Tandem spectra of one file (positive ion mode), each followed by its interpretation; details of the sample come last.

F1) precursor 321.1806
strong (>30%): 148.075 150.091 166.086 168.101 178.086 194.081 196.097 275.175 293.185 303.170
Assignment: Main product ions: 196.097 C10H14NO3+, 168.101 C9H14NO2+. The ion is C17H25N2O4+. Estimated probability 1.00. RT = 2.8 min

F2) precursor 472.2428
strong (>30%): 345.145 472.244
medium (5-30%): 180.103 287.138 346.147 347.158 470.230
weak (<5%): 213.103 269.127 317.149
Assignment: Not annotated. RT = 2.9 min

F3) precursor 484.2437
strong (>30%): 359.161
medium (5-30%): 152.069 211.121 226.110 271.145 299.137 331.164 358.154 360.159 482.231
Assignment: No confident match or formula. RT = 3.0 min

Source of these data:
Species: Homo sapiens
MS platform: maXis
Run details: clinical group: healthy; method: reverse phase C18, ESI positive, maXis II; material: feces; extract: methanol-water (1:1)
Title: twin study
Tags: fecal, NAFLD, twins
Accession: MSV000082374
